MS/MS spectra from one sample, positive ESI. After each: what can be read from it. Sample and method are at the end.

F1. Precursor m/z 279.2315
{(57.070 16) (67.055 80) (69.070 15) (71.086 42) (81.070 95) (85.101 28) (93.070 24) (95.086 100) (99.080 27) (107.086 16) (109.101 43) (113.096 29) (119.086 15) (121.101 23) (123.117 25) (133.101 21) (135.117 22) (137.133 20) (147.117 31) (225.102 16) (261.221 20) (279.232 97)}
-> Composition C18H31O2+; not identified further. (p = 1.00). It comes off at 4.8 min.
Peak assignments: 279.232 C18H31O2+ (precursor) | 261.221 C18H29O+ loss of H2O | 147.117 C11H15+ loss of C7H16O2 | 137.133 C10H17+ loss of C8H14O2 | 135.117 C10H15+ loss of C8H16O2 | 133.101 C10H13+ loss of C8H18O2 | 123.117 C9H15+ loss of C9H16O2 | 121.101 C9H13+ loss of C9H18O2 | 119.086 C9H11+ loss of C9H20O2 | 113.096 C7H13O+ loss of C11H18O | 109.101 C8H13+ loss of C10H18O2 | 107.086 C8H11+ loss of C10H20O2 | 99.080 C6H11O+ loss of C12H20O | 95.086 C7H11+ loss of C11H20O2 | 93.070 C7H9+ loss of C11H22O2 | 85.101 C6H13+ loss of C12H18O2 | 81.070 C6H9+ loss of C12H22O2 | 71.086 C5H11+ | 69.070 C5H9+ | 67.055 C5H7+ | 57.070 C4H9+

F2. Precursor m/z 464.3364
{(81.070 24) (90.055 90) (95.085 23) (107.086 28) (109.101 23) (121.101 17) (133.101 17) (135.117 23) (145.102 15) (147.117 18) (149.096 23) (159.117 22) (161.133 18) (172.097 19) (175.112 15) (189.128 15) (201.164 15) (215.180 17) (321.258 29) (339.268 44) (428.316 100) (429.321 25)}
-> C27H45NO5, [M+H]+: Ala-DCA or an isomer (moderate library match). CC(NC(=O)CCC(C)C1CCC2C3CCC4CC(O)CCC4(C)C3CC(O)C12C)C(=O)O Alternative with the same formula: Alanine conjugated chenodeoxycholic acid (CC(NC(=O)CCC(C)C1CCC2C3C(O)CC4CC(O)CCC4(C)C3CCC12C)C(=O)O). It comes off at 4.6 min.
Peak assignments: 428.316 C27H42NO3+ loss of 2 H2O | 339.268 C24H35O+ loss of C3H11NO4 | 321.258 C24H33+ loss of C3H13NO5 | 215.180 C16H23+ | 201.164 C15H21+ | 189.128 C13H17O+ | 172.097 C8H14NO3+ | 161.133 C12H17+ | 159.117 C12H15+ | 147.117 C11H15+ | 145.102 C11H13+ | 135.117 C10H15+ | 133.101 C10H13+ | 121.101 C9H13+ | 109.101 C8H13+ | 107.086 C8H11+ | 95.085 C7H11+ | 90.055 C3H8NO2+ | 81.070 C6H9+

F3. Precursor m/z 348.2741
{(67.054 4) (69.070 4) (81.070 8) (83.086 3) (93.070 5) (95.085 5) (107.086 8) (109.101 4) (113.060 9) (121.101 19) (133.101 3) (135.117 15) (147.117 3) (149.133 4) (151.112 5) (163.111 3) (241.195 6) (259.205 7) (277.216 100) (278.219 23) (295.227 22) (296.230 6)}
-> Likely formula C18H34O5 ([M+NH4]+, ion C18H38NO5+). (p = 0.97). It comes off at 4.4 min.
Peak assignments: 295.227 C18H31O3+ loss of 2 H2O + NH3 | 277.216 C18H29O2+ loss of H9NO3 | 259.205 C18H27O+ loss of H11NO4 | 151.112 C10H15O+ loss of C8H23NO4 | 135.117 C10H15+ | 121.101 C9H13+ | 113.060 C6H9O2+ | 107.086 C8H11+ | 95.085 C7H11+ | 93.070 C7H9+ | 81.070 C6H9+ | 69.070 C5H9+ | 67.054 C5H7+

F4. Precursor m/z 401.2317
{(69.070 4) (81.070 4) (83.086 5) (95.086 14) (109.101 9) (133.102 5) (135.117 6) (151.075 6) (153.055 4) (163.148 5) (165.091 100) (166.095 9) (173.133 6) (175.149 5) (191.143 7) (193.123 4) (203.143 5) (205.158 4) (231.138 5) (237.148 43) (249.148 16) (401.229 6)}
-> Tentative composition C24H33O5+. (p = 0.80). It comes off at 4.9 min.
Peak assignments: 401.229 C24H33O5+ (precursor) | 249.148 C15H21O3+ loss of C9H12O2 | 237.148 C14H21O3+ loss of C10H12O2 | 231.138 C15H19O2+ loss of C9H14O3 | 205.158 C14H21O+ loss of C10H12O4 | 203.143 C14H19O+ loss of C10H14O4 | 193.123 C12H17O2+ | 191.143 C13H19O+ | 175.149 C13H19+ | 173.133 C13H17+ | 165.091 C10H13O2+ | 163.148 C12H19+ | 153.055 C8H9O3+ | 151.075 C9H11O2+ | 135.117 C10H15+ | 133.102 C10H13+ | 109.101 C8H13+ | 95.086 C7H11+ | 83.086 C6H11+ | 81.070 C6H9+ | 69.070 C5H9+

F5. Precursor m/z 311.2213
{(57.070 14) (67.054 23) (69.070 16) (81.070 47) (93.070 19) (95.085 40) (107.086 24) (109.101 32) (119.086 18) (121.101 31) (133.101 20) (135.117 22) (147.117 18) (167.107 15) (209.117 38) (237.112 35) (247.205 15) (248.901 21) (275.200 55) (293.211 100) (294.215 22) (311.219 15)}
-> Composition C18H31O4+; not identified further. (p = 1.00). It comes off at 4.5 min.
Peak assignments: 311.219 C18H31O4+ (precursor) | 293.211 C18H29O3+ loss of H2O | 275.200 C18H27O2+ loss of 2 H2O | 247.205 C17H27O+ loss of CH2O2 + H2O | 209.117 C12H17O3+ loss of C6H14O | 167.107 C10H15O2+ loss of C8H16O2 | 147.117 C11H15+ loss of C7H16O4 | 135.117 C10H15+ loss of C8H16O4 | 133.101 C10H13+ loss of C8H18O4 | 121.101 C9H13+ loss of C9H18O4 | 119.086 C9H11+ loss of C9H20O4 | 109.101 C8H13+ | 107.086 C8H11+ | 95.085 C7H11+ | 93.070 C7H9+ | 81.070 C6H9+ | 69.070 C5H9+ | 67.054 C5H7+ | 57.070 C4H9+

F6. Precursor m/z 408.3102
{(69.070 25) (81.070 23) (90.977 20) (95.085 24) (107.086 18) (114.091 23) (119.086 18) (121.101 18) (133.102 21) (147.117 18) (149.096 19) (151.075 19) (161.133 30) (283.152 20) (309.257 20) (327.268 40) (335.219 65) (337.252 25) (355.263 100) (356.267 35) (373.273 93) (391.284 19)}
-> Composition C24H42NO4+; not identified further. Likely class: Steroids and steroid derivatives. (p = 1.00). It comes off at 4.5 min.
Peak assignments: 391.284 C24H39O4+ loss of NH3 | 373.273 C24H37O3+ loss of H2O + NH3 | 355.263 C24H35O2+ loss of 2 H2O + NH3 | 337.252 C24H33O+ loss of H9NO3 | 327.268 C23H35O+ loss of CH7NO3 | 309.257 C23H33+ loss of CH9NO4 | 161.133 C12H17+ | 151.075 C9H11O2+ | 149.096 C10H13O+ | 147.117 C11H15+ | 133.102 C10H13+ | 121.101 C9H13+ | 119.086 C9H11+ | 107.086 C8H11+ | 95.085 C7H11+ | 81.070 C6H9+ | 69.070 C5H9+

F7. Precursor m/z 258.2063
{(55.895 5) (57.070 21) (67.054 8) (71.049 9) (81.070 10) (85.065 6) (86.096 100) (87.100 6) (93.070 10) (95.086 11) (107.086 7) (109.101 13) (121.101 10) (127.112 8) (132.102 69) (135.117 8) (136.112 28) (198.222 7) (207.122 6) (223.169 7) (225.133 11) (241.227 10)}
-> Formula C14H27NO3, ion [M+H]+. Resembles Leu-C8:0 (CCCCCCCC(=O)NC(CC(C)C)C(=O)O) but not peak for peak; possibly an isomer. It comes off at 4.6 min.
Peak assignments: 132.102 C6H14NO2+ loss of C8H14O | 127.112 C8H15O+ loss of C6H13NO2 | 109.101 C8H13+ loss of C6H15NO3 | 86.096 C5H12N+ loss of C9H16O3 | 67.054 C5H7+ loss of C9H21NO3 | 57.070 C4H9+

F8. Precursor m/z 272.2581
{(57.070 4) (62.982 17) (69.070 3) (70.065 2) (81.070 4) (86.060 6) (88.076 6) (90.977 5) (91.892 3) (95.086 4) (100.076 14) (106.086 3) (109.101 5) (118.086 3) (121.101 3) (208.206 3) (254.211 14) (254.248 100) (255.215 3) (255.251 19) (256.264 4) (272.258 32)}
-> Composition C16H34NO2+; not identified further. (p = 1.00). It comes off at 4.4 min.
Peak assignments: 272.258 C16H34NO2+ (precursor) | 254.248 C16H32NO+ loss of H2O | 109.101 C8H13+ loss of C8H21NO2 | 57.070 C4H9+

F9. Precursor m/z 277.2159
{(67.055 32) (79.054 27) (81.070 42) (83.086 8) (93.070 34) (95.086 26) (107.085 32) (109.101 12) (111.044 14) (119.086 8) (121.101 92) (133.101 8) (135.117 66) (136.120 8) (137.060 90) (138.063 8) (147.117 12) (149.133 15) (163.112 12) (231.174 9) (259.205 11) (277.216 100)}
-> Composition C18H29O2+; not identified further. Likely class: Fatty Acyls. (p = 1.00) Possibly an in-source product of F3. It comes off at 4.4 min.
Peak assignments: 277.216 C18H29O2+ (precursor) | 259.205 C18H27O+ loss of H2O | 231.174 C16H23O+ loss of C2H6O | 163.112 C11H15O+ loss of C7H14O | 149.133 C11H17+ loss of C7H12O2 | 147.117 C11H15+ loss of C7H14O2 | 137.060 C8H9O2+ loss of C10H20 | 135.117 C10H15+ loss of C8H14O2 | 133.101 C10H13+ loss of C8H16O2 | 121.101 C9H13+ loss of C9H16O2 | 119.086 C9H11+ loss of C9H18O2 | 111.044 C6H7O2+ loss of C12H22 | 109.101 C8H13+ loss of C10H16O2 | 107.085 C8H11+ loss of C10H18O2 | 95.086 C7H11+ loss of C11H18O2 | 93.070 C7H9+ loss of C11H20O2 | 83.086 C6H11+ loss of C12H18O2 | 81.070 C6H9+ loss of C12H20O2 | 79.054 C6H7+ loss of C12H22O2 | 67.055 C5H7+

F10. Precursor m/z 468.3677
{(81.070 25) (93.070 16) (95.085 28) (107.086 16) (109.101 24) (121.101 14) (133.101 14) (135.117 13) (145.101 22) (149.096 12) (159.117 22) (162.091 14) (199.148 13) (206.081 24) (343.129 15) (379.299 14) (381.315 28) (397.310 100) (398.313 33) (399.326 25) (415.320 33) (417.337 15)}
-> Composition C27H50NO5+; not identified further. Likely class: Steroids and steroid derivatives. (p = 1.00). It comes off at 4.4 min.
Peak assignments: 415.320 C27H43O3+ loss of 2 H2O + NH3 | 397.310 C27H41O2+ loss of H9NO3 | 379.299 C27H39O+ loss of H11NO4 | 206.081 C11H12NO3+ | 199.148 C15H19+ | 162.091 C10H12NO+ | 159.117 C12H15+ | 149.096 C10H13O+ | 145.101 C11H13+ | 135.117 C10H15+ | 133.101 C10H13+ | 121.101 C9H13+ | 109.101 C8H13+ | 107.086 C8H11+ | 95.085 C7H11+ | 93.070 C7H9+ | 81.070 C6H9+

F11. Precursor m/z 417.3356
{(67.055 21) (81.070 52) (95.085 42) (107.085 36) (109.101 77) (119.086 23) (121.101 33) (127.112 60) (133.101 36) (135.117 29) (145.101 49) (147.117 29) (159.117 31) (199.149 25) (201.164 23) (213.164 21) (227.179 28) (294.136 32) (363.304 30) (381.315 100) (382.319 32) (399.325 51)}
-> Composition C27H45O3+; not identified further. Likely class: Steroids and steroid derivatives. (p = 1.00). It comes off at 4.3 min.
Peak assignments: 399.325 C27H43O2+ loss of H2O | 381.315 C27H41O+ loss of 2 H2O | 363.304 C27H39+ loss of 3 H2O | 227.179 C17H23+ loss of C10H22O3 | 213.164 C16H21+ | 201.164 C15H21+ | 199.149 C15H19+ | 159.117 C12H15+ | 147.117 C11H15+ | 145.101 C11H13+ | 135.117 C10H15+ | 133.101 C10H13+ | 127.112 C8H15O+ | 121.101 C9H13+ | 119.086 C9H11+ | 109.101 C8H13+ | 107.085 C8H11+ | 95.085 C7H11+ | 81.070 C6H9+ | 67.055 C5H7+

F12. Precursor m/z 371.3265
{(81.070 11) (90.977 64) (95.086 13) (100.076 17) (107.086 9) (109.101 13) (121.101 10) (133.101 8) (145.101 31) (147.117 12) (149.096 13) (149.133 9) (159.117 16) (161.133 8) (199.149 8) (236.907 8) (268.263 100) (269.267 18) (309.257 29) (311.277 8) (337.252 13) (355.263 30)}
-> Composition C21H43N2O3+; not identified further. (p = 1.00). It comes off at 4.7 min.
Peak assignments: 268.263 C17H34NO+ loss of C4H9NO2 | 199.149 C15H19+ loss of C6H24N2O3 | 161.133 C12H17+ | 159.117 C12H15+ | 149.133 C11H17+ | 149.096 C10H13O+ | 147.117 C11H15+ | 145.101 C11H13+ | 133.101 C10H13+ | 121.101 C9H13+ | 109.101 C8H13+ | 107.086 C8H11+ | 100.076 C5H10NO+ | 95.086 C7H11+ | 81.070 C6H9+

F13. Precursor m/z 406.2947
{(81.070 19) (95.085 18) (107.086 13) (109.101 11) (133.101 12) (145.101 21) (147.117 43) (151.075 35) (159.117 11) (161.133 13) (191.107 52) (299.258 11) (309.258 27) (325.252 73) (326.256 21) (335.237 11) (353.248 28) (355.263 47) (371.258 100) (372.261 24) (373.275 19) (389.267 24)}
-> Composition C24H40NO4+; not identified further. Likely class: Steroids and steroid derivatives. (p = 1.00). It comes off at 4.8 min.
Peak assignments: 389.267 C24H37O4+ loss of NH3 | 371.258 C24H35O3+ loss of H2O + NH3 | 353.248 C24H33O2+ loss of 2 H2O + NH3 | 335.237 C24H31O+ loss of H9NO3 | 325.252 C23H33O+ loss of CH7NO3 | 309.258 C23H33+ loss of CH7NO4 | 299.258 C18H35O3+ loss of C6H5NO | 191.107 C12H15O2+ | 161.133 C12H17+ | 159.117 C12H15+ | 151.075 C9H11O2+ | 147.117 C11H15+ | 145.101 C11H13+ | 133.101 C10H13+ | 109.101 C8H13+ | 107.086 C8H11+ | 95.085 C7H11+ | 81.070 C6H9+

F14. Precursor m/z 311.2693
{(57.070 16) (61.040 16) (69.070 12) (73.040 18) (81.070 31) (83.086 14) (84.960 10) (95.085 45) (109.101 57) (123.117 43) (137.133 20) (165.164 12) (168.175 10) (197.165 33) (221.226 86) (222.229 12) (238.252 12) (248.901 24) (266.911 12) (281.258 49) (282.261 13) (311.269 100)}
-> Composition C18H35N2O2+; not identified further. (p = 0.96). It comes off at 4.8 min.
Peak assignments: 311.269 C18H35N2O2+ (precursor) | 281.258 C17H33N2O+ loss of CH2O | 238.252 C16H32N+ loss of C2H3NO2 | 221.226 C16H29+ loss of C2H6N2O2 | 197.165 C11H21N2O+ loss of C7H14O | 168.175 C11H22N+ loss of C7H13NO2 | 165.164 C12H21+ loss of C6H14N2O2 | 137.133 C10H17+ loss of C8H18N2O2 | 123.117 C9H15+ loss of C9H20N2O2 | 109.101 C8H13+ | 95.085 C7H11+ | 83.086 C6H11+ | 81.070 C6H9+ | 73.040 C2H5N2O+ | 69.070 C5H9+ | 57.070 C4H9+

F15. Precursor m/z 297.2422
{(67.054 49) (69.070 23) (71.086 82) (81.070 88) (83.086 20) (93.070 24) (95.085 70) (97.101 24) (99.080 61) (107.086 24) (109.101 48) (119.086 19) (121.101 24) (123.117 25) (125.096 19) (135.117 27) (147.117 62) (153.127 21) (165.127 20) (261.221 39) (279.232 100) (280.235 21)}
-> Composition C18H33O3+; not identified further. (p = 1.00). It comes off at 4.8 min.
Peak assignments: 279.232 C18H31O2+ loss of H2O | 261.221 C18H29O+ loss of 2 H2O | 165.127 C11H17O+ loss of C7H16O2 | 153.127 C10H17O+ loss of C8H16O2 | 147.117 C11H15+ loss of C7H18O3 | 135.117 C10H15+ loss of C8H18O3 | 125.096 C8H13O+ loss of C10H20O2 | 123.117 C9H15+ loss of C9H18O3 | 121.101 C9H13+ loss of C9H20O3 | 119.086 C9H11+ loss of C9H22O3 | 109.101 C8H13+ loss of C10H20O3 | 107.086 C8H11+ loss of C10H22O3 | 99.080 C6H11O+ loss of C12H22O2 | 97.101 C7H13+ | 95.085 C7H11+ | 93.070 C7H9+ | 83.086 C6H11+ | 81.070 C6H9+ | 71.086 C5H11+ | 69.070 C5H9+ | 67.054 C5H7+

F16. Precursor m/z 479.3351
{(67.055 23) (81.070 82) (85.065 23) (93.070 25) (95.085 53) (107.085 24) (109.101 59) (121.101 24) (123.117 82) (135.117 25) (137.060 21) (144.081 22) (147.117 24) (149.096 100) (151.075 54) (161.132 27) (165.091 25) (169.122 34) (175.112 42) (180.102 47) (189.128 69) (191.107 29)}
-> Composition C28H47O6+; not identified further. (p = 0.99). It comes off at 4.6 min.
Peak assignments: 191.107 C12H15O2+ | 189.128 C13H17O+ | 175.112 C12H15O+ | 169.122 C10H17O2+ | 165.091 C10H13O2+ | 161.132 C12H17+ | 151.075 C9H11O2+ | 149.096 C10H13O+ | 147.117 C11H15+ | 137.060 C8H9O2+ | 135.117 C10H15+ | 123.117 C9H15+ | 121.101 C9H13+ | 109.101 C8H13+ | 107.085 C8H11+ | 95.085 C7H11+ | 93.070 C7H9+ | 85.065 C5H9O+ | 81.070 C6H9+ | 67.055 C5H7+

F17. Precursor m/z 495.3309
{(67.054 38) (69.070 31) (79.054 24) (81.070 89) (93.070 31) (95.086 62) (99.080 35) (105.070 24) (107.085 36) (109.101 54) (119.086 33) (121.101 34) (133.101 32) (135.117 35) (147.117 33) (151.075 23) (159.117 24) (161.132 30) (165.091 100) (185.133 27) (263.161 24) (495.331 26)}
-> Composition C28H47O7+; not identified further. (p = 0.93). It comes off at 4.6 min.
Peak assignments: 495.331 C28H47O7+ (precursor) | 185.133 C14H17+ | 165.091 C10H13O2+ | 161.132 C12H17+ | 159.117 C12H15+ | 151.075 C9H11O2+ | 147.117 C11H15+ | 135.117 C10H15+ | 133.101 C10H13+ | 121.101 C9H13+ | 119.086 C9H11+ | 109.101 C8H13+ | 107.085 C8H11+ | 105.070 C8H9+ | 99.080 C6H11O+ | 95.086 C7H11+ | 93.070 C7H9+ | 81.070 C6H9+ | 79.054 C6H7+ | 69.070 C5H9+ | 67.054 C5H7+

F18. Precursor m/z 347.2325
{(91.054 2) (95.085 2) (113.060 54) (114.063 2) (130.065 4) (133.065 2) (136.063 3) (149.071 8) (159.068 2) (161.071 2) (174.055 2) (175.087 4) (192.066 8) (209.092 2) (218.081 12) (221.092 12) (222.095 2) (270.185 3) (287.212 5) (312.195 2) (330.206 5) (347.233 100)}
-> Likely formula C20H30N2O3 ([M+H]+, ion C20H31N2O3+). (p = 0.84). It comes off at 4.3 min.
Peak assignments: 347.233 C20H31N2O3+ (precursor) | 330.206 C20H28NO3+ loss of NH3 | 287.212 C18H27N2O+ loss of C2H4O2 | 270.185 C18H24NO+ loss of C2H7NO2 | 221.092 C11H13N2O3+ loss of C9H18 | 218.081 C12H12NO3+ loss of C8H19N | 209.092 C10H13N2O3+ loss of C10H18 | 192.066 C10H10NO3+ loss of C10H21N | 175.087 C10H11N2O+ loss of C10H20O2 | 149.071 C8H9N2O+ loss of C12H22O2 | 133.065 C9H9O+ | 130.065 C9H8N+ | 113.060 C6H9O2+

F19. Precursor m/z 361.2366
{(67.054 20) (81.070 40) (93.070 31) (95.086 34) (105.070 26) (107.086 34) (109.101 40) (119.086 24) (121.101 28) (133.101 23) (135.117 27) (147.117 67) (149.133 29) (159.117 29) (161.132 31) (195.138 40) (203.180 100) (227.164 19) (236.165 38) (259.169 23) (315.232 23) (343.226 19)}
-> Composition C22H33O4+; not identified further. (p = 0.99). It comes off at 4.4 min.
Peak assignments: 343.226 C22H31O3+ loss of H2O | 315.232 C21H31O2+ loss of CH2O2 | 259.169 C17H23O2+ loss of C5H10O2 | 227.164 C13H23O3+ loss of C9H10O | 203.180 C15H23+ loss of C7H10O4 | 195.138 C12H19O2+ loss of C10H14O2 | 161.132 C12H17+ | 159.117 C12H15+ | 149.133 C11H17+ | 147.117 C11H15+ | 135.117 C10H15+ | 133.101 C10H13+ | 121.101 C9H13+ | 119.086 C9H11+ | 109.101 C8H13+ | 107.086 C8H11+ | 105.070 C8H9+ | 95.086 C7H11+ | 93.070 C7H9+ | 81.070 C6H9+ | 67.054 C5H7+

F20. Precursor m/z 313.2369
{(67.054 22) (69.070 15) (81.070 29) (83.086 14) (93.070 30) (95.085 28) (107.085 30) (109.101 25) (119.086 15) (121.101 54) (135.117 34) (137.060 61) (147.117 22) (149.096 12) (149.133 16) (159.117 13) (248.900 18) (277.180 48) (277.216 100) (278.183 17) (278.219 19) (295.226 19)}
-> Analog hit: FA 18:2;O3 | [M+H-H2O]+ | delta +2.0157 | +H2. That gives C18H33O4+. The scaffold is a hypothesis. It comes off at 4.4 min.
Peak assignments: 295.226 C18H31O3+ loss of H2O | 277.216 C18H29O2+ loss of 2 H2O | 159.117 C12H15+ loss of C6H18O4 | 149.133 C11H17+ loss of C7H16O4 | 149.096 C10H13O+ loss of C8H20O3 | 147.117 C11H15+ loss of C7H18O4 | 135.117 C10H15+ loss of C8H18O4 | 121.101 C9H13+ loss of C9H20O4 | 119.086 C9H11+ loss of C9H22O4 | 109.101 C8H13+ | 107.085 C8H11+ | 95.085 C7H11+ | 93.070 C7H9+ | 83.086 C6H11+ | 81.070 C6H9+ | 69.070 C5H9+ | 67.054 C5H7+

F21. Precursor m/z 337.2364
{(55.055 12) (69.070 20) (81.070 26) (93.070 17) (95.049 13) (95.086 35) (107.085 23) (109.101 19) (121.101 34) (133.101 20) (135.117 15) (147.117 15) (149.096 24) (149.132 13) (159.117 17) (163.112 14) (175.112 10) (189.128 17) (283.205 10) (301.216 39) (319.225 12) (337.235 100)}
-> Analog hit: FA 18:2;O3 | [M+H-H2O]+ | delta +26.0157 | +C2H2. That gives C20H33O4+. The scaffold is a hypothesis. It comes off at 4.4 min.
Peak assignments: 337.235 C20H33O4+ (precursor) | 301.216 C20H29O2+ loss of 2 H2O | 283.205 C20H27O+ loss of 3 H2O | 189.128 C13H17O+ loss of C7H16O3 | 175.112 C12H15O+ loss of C8H18O3 | 163.112 C11H15O+ loss of C9H18O3 | 159.117 C12H15+ loss of C8H18O4 | 149.132 C11H17+ loss of C9H16O4 | 149.096 C10H13O+ loss of C10H20O3 | 147.117 C11H15+ loss of C9H18O4 | 135.117 C10H15+ | 133.101 C10H13+ | 121.101 C9H13+ | 109.101 C8H13+ | 107.085 C8H11+ | 95.086 C7H11+ | 95.049 C6H7O+ | 93.070 C7H9+ | 81.070 C6H9+ | 69.070 C5H9+ | 55.055 C4H7+

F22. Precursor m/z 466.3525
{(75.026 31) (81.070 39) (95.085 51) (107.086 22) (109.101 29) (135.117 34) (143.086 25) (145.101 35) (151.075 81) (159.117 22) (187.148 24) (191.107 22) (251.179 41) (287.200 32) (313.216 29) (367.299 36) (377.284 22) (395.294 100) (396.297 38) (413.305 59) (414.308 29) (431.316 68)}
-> Likely formula C27H44O5 ([M+NH4]+, ion C27H48NO5+). Likely class: Steroids and steroid derivatives. (p = 0.97). It comes off at 4.8 min.
Structure candidates for C27H44O5 [M+NH4]+, most likely first: 2-Deoxyecdysone, CC(C(O)CCC(C)(C)O)C1CCC2(O)C3=CC(=O)C4CC(O)CCC4(C)C3CCC12C (0.09) | 22-Deoxyecdysone, CC(CCCC(C)(C)O)C1CCC2(O)C3=CC(=O)C4CC(O)C(O)CC4(C)C3CCC12C (0.03) | something else (0.88)
Peak assignments: 431.316 C27H43O4+ loss of H2O + NH3 | 413.305 C27H41O3+ loss of 2 H2O + NH3 | 395.294 C27H39O2+ loss of H9NO3 | 377.284 C27H37O+ loss of H11NO4 | 367.299 C26H39O+ loss of CH9NO4 | 251.179 C19H23+ | 191.107 C12H15O2+ | 187.148 C14H19+ | 159.117 C12H15+ | 151.075 C9H11O2+ | 145.101 C11H13+ | 143.086 C11H11+ | 135.117 C10H15+ | 109.101 C8H13+ | 107.086 C8H11+ | 95.085 C7H11+ | 81.070 C6H9+

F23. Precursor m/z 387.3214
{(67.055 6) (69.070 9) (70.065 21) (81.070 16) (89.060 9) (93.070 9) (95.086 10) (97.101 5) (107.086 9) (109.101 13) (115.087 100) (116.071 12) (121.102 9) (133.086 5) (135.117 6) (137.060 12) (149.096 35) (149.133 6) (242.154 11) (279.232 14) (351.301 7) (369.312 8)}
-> Tentative composition C21H43N2O4+. (p = 0.53). It comes off at 4.6 min.
Peak assignments: 369.312 C21H41N2O3+ loss of H2O | 351.301 C21H39N2O2+ loss of 2 H2O | 279.232 C18H31O2+ loss of C3H12N2O2 | 149.133 C11H17+ | 149.096 C10H13O+ | 137.060 C8H9O2+ | 135.117 C10H15+ | 121.102 C9H13+ | 116.071 C5H10NO2+ | 115.087 C5H11N2O+ | 109.101 C8H13+ | 107.086 C8H11+ | 97.101 C7H13+ | 95.086 C7H11+ | 93.070 C7H9+ | 81.070 C6H9+ | 70.065 C4H8N+ | 69.070 C5H9+ | 67.055 C5H7+

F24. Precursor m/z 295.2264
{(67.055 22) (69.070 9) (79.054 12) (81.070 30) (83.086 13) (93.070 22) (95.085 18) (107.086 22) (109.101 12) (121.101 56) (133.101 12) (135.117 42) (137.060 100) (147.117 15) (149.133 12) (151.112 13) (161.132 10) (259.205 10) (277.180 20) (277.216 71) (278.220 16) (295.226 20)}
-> Composition C18H31O3+; not identified further. (p = 1.00) Possibly an in-source product of F20. It comes off at 4.4 min.
Peak assignments: 295.226 C18H31O3+ (precursor) | 277.216 C18H29O2+ loss of H2O | 259.205 C18H27O+ loss of 2 H2O | 161.132 C12H17+ loss of C6H14O3 | 151.112 C10H15O+ loss of C8H16O2 | 149.133 C11H17+ loss of C7H14O3 | 147.117 C11H15+ loss of C7H16O3 | 137.060 C8H9O2+ loss of C10H22O | 135.117 C10H15+ loss of C8H16O3 | 133.101 C10H13+ loss of C8H18O3 | 121.101 C9H13+ loss of C9H18O3 | 109.101 C8H13+ loss of C10H18O3 | 107.086 C8H11+ loss of C10H20O3 | 95.085 C7H11+ | 93.070 C7H9+ | 83.086 C6H11+ | 81.070 C6H9+ | 79.054 C6H7+ | 69.070 C5H9+ | 67.055 C5H7+

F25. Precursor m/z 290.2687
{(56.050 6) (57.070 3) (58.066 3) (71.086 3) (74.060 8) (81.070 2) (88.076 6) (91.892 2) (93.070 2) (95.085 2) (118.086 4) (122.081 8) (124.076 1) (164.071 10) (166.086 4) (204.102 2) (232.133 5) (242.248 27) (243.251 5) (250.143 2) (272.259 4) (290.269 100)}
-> Composition C16H36NO3+; not identified further. (p = 0.96). It comes off at 4.3 min.
Structure candidates for C16H32O3 [M+NH4]+, most likely first: 16-hydroxypalmitic acid, O=C(O)CCCCCCCCCCCCCCCO (0.11) | hydroxyhexadecanoate, CCCCCCCCCCCCCCC(O)C(=O)O (0.05) | something else (0.84)
Peak assignments: 290.269 C16H36NO3+ (precursor) | 272.259 C16H34NO2+ loss of H2O | 242.248 C15H32NO+ loss of CH4O2 | 122.081 C4H12NO3+ loss of C12H24 | 118.086 C5H12NO2+ loss of C11H24O | 95.085 C7H11+ loss of C9H25NO3 | 93.070 C7H9+ loss of C9H27NO3 | 88.076 C4H10NO+ | 81.070 C6H9+ | 74.060 C3H8NO+ | 71.086 C5H11+ | 58.066 C3H8N+ | 57.070 C4H9+ | 56.050 C3H6N+

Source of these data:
Source: Homo sapiens
MS platform: Q Exactive
Study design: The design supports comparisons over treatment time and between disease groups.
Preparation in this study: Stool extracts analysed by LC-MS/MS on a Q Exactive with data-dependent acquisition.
Time: week 4
Clinical group: Crohn's disease
Material: feces
Dataset: Untargeted Metabolomics Samples UCSD
Repository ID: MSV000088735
